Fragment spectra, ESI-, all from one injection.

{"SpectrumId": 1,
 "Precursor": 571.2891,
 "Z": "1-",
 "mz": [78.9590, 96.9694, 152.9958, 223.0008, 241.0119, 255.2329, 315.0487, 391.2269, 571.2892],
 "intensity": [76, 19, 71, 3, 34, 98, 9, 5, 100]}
Level 3: LPI 16:0 | C25H49O12P | [M-H]-. CE 27.5.
Peaks: 571.2892 C25H48O12P- (precursor); 315.0487 C9H16O10P-; 255.2329 C16H31O2-; 241.0119 C6H10O8P-; 152.9958 C3H6O5P-; 96.9694 H2O4P-; 78.9590 O3P-

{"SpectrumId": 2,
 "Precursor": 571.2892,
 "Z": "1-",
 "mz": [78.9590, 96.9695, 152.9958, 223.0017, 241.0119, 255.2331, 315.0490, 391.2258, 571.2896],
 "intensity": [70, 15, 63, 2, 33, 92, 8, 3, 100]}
Lipid: LPI 16:0 (C25H49O12P, [M-H]-). CE 27.5.
Peaks: 571.2896 C25H48O12P- (precursor); 315.0490 C9H16O10P-; 255.2331 C16H31O2-; 241.0119 C6H10O8P-; 152.9958 C3H6O5P-; 96.9695 H2O4P-; 78.9590 O3P-

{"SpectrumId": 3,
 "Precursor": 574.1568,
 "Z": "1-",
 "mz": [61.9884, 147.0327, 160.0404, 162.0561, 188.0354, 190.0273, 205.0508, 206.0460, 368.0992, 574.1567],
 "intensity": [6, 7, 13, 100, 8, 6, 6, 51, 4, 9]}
Ion C27H28NO13-; neutral C27H29NO13, RDBE 14; structure open. CE 27.5.
Peaks: 574.1567 C27H28NO13- (precursor); 368.0992 C16H18NO9-; 206.0460 C10H8NO4-; 205.0508 C11H9O4-; 188.0354 C10H6NO3-; 162.0561 C9H8NO2-; 160.0404 C9H6NO2-

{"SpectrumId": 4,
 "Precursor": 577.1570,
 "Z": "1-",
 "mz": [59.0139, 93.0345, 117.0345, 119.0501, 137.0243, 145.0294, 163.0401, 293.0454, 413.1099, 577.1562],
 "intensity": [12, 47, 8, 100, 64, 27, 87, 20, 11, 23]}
Likely formula C27H30O14 ([M-H]-, ion C27H29O14-). CE 27.5.
Peaks: 577.1562 C27H29O14- (precursor); 293.0454 C17H9O5-; 163.0401 C9H7O3-; 145.0294 C9H5O2-; 137.0243 C7H5O3-; 119.0501 C8H7O-; 117.0345 C8H5O-; 93.0345 C6H5O-; 59.0139 C2H3O2-

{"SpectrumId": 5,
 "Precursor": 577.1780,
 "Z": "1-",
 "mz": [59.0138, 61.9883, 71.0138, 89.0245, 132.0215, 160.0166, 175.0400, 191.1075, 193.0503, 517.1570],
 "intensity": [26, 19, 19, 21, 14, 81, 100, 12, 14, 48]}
Ion formula C24H33O16-; adduct and structure open. CE 27.5.
Peaks: 517.1570 C22H29O14- loss of C2H4O2; 193.0503 C10H9O4-; 191.1075 C12H15O2-; 175.0400 C10H7O3-; 89.0245 C3H5O3-; 71.0138 C3H3O2-; 59.0138 C2H3O2-

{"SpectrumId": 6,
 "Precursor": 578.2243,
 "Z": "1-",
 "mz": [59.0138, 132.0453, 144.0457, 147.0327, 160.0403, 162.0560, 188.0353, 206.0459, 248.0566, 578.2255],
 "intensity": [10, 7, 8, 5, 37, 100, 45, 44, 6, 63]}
Ion formula probably C28H36NO12-. CE 27.5.
Peaks: 578.2255 C28H36NO12- (precursor); 248.0566 C12H10NO5-; 206.0459 C10H8NO4-; 188.0353 C10H6NO3-; 162.0560 C9H8NO2-; 160.0403 C9H6NO2-; 144.0457 C9H6NO-; 132.0453 C8H6NO-; 59.0138 C2H3O2-

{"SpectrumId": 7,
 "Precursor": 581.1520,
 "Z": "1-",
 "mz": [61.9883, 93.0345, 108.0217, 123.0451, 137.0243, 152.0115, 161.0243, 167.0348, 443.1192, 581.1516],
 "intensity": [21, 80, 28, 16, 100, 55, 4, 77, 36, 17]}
Ion formula C26H29O15-; adduct and structure open. Class: Tannins. CE 27.5.
Peaks: 581.1516 C26H29O15- (precursor); 443.1192 C19H23O12-; 167.0348 C8H7O4-; 161.0243 C9H5O3-; 152.0115 C7H4O4-•; 137.0243 C7H5O3-; 123.0451 C7H7O2-; 108.0217 C6H4O2-•; 93.0345 C6H5O-

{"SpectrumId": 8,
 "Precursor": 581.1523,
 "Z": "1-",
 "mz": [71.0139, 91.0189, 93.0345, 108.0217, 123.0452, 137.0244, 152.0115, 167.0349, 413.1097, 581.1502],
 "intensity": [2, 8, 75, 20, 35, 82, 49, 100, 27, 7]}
Ion formula C26H29O15-; adduct and structure open. CE 27.5.
Peaks: 581.1502 C26H29O15- (precursor); 413.1097 C18H21O11-; 167.0349 C8H7O4-; 152.0115 C7H4O4-•; 137.0244 C7H5O3-; 123.0452 C7H7O2-; 108.0217 C6H4O2-•; 93.0345 C6H5O-

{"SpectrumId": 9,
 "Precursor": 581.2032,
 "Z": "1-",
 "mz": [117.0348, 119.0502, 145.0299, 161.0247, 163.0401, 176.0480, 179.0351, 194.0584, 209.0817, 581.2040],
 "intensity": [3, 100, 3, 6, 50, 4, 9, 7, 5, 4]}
Likely formula C31H34O11 ([M-H]-, ion C31H33O11-). CE 27.5.
Peaks: 581.2040 C31H33O11- (precursor); 209.0817 C11H13O4-; 179.0351 C9H7O4-; 163.0401 C9H7O3-; 161.0247 C9H5O3-; 119.0502 C8H7O-

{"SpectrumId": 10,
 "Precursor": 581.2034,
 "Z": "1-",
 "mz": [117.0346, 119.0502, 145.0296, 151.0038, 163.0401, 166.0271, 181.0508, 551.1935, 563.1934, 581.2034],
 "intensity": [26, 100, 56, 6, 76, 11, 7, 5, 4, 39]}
Likely formula C31H34O11 ([M-H]-, ion C31H33O11-). CE 27.5.
Peaks: 581.2034 C31H33O11- (precursor); 563.1934 C31H31O10- loss of H2O; 181.0508 C9H9O4-; 166.0271 C8H6O4-•; 163.0401 C9H7O3-; 145.0296 C9H5O2-; 119.0502 C8H7O-; 117.0346 C8H5O-

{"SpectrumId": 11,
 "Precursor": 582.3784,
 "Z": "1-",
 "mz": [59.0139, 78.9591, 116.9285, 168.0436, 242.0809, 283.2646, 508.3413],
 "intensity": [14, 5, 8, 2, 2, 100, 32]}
[M+CH3COO]- of LPC 18:0, C26H54NO7P; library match, given at the level the spectrum supports. CE 27.5.
Peaks: 508.3413 C25H51NO7P- loss of C3H6O2; 283.2646 C18H35O2-; 242.0809 C14H12NO3-; 168.0436 C4H11NO4P-; 78.9591 O3P-

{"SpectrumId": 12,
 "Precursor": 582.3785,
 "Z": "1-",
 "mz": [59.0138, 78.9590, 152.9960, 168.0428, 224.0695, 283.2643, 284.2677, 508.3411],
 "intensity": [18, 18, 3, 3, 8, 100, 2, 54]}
[M+CH3COO]- of LPC 18:0, C26H54NO7P; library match, given at the level the spectrum supports. CE 27.5.
Peaks: 508.3411 C25H51NO7P- loss of C3H6O2; 283.2643 C18H35O2-; 224.0695 C7H15NO5P-; 168.0428 C4H11NO4P-; 152.9960 C3H6O5P-; 78.9590 O3P-

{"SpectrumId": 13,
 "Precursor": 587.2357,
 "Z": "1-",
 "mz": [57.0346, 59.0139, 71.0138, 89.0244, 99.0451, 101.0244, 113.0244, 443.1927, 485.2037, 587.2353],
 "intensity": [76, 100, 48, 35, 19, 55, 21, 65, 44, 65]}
Ion formula C27H39O14-; adduct and structure open. CE 27.5.
Peaks: 587.2353 C27H39O14- (precursor); 485.2037 C23H33O11-; 443.1927 C21H31O10-; 113.0244 C5H5O3-; 101.0244 C4H5O3-; 99.0451 C5H7O2-; 89.0244 C3H5O3-; 71.0138 C3H3O2-; 59.0139 C2H3O2-; 57.0346 C3H5O-

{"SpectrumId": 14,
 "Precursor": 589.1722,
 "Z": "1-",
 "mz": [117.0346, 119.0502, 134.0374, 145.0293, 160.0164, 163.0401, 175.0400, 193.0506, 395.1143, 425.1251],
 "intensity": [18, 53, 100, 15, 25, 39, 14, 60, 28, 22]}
Ion formula C32H29O11-; adduct and structure open. CE 27.5.
Peaks: 425.1251 C23H21O8-; 395.1143 C22H19O7-; 193.0506 C10H9O4-; 175.0400 C10H7O3-; 163.0401 C9H7O3-; 145.0293 C9H5O2-; 134.0374 C8H6O2-•; 119.0502 C8H7O-; 117.0346 C8H5O-

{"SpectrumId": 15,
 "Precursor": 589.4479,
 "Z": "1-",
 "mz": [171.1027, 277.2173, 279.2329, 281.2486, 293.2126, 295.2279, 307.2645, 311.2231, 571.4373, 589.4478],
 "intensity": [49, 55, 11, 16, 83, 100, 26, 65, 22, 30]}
C36H61O6- fits the precursor and fragments; [M-H]- of C36H62O6. Structure not assigned. CE 27.5.
Peaks: 589.4478 C36H61O6- (precursor); 571.4373 C36H59O5- loss of H2O; 311.2231 C18H31O4-; 307.2645 C20H35O2-; 295.2279 C18H31O3-; 293.2126 C18H29O3-; 281.2486 C18H33O2-; 279.2329 C18H31O2-; 277.2173 C18H29O2-; 171.1027 C9H15O3-

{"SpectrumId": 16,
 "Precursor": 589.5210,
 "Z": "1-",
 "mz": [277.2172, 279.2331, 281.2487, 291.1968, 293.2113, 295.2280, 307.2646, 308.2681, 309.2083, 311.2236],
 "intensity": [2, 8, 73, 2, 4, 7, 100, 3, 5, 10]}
Ion formula C38H69O4-; adduct and structure open. CE 27.5.
Peaks: 307.2646 C20H35O2-; 295.2280 C18H31O3-; 293.2113 C18H29O3-; 281.2487 C18H33O2-; 279.2331 C18H31O2-

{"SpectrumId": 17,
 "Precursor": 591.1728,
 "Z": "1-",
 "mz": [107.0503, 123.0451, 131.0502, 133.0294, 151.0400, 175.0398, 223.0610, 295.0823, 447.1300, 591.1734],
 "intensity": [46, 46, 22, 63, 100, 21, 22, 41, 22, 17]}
Ion formula C28H31O14-; adduct and structure open. CE 27.5.
Peaks: 591.1734 C28H31O14- (precursor); 447.1300 C22H23O10-; 295.0823 C14H15O7-; 223.0610 C11H11O5-; 175.0398 C10H7O3-; 151.0400 C8H7O3-; 133.0294 C8H5O2-; 131.0502 C9H7O-; 123.0451 C7H7O2-; 107.0503 C7H7O-

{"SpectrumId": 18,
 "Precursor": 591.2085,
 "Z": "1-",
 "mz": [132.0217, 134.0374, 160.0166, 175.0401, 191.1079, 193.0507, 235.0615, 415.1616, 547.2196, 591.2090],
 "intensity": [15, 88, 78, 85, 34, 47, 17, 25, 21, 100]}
Likely formula C29H36O13 ([M-H]-, ion C29H35O13-). CE 27.5.
Peaks: 591.2090 C29H35O13- (precursor); 547.2196 C28H35O11- loss of CO2; 415.1616 C19H27O10-; 235.0615 C12H11O5-; 193.0507 C10H9O4-; 191.1079 C12H15O2-; 175.0401 C10H7O3-; 134.0374 C8H6O2-•

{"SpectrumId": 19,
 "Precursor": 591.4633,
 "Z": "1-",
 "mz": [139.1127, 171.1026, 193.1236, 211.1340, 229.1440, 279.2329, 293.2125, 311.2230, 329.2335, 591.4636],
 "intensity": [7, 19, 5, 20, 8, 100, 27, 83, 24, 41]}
Ion formula C36H63O6-; adduct and structure open. Class: Fatty Acyls. CE 27.5.
Peaks: 591.4636 C36H63O6- (precursor); 329.2335 C18H33O5-; 311.2230 C18H31O4-; 293.2125 C18H29O3-; 279.2329 C18H31O2-; 229.1440 C12H21O4-; 211.1340 C12H19O3-; 193.1236 C12H17O2-; 171.1026 C9H15O3-; 139.1127 C9H15O-

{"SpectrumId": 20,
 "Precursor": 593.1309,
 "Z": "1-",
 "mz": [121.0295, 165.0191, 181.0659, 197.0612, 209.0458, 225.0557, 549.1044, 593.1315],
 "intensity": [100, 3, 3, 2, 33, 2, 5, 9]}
Likely formula C30H26O13 ([M-H]-, ion C30H25O13-). CE 27.5.
Peaks: 593.1315 C30H25O13- (precursor); 549.1044 C28H21O12- loss of C2H4O; 209.0458 C10H9O5-; 121.0295 C7H5O2-
Structure candidates for C30H26O13 [M-H]-, most likely first: O=C(O)c1ccc(C(=O)OCCOC(=O)c2ccc(C(=O)OCCOC(=O)c3ccc(C(=O)OCCO)cc3)cc2)cc1: 0.29; none of these: 0.71

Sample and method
Species named by the depositors: Zea mays
Acquired on: Q Exactive
Study: Reference metabolome of Zea mays, several tissues, redundant spectra removed
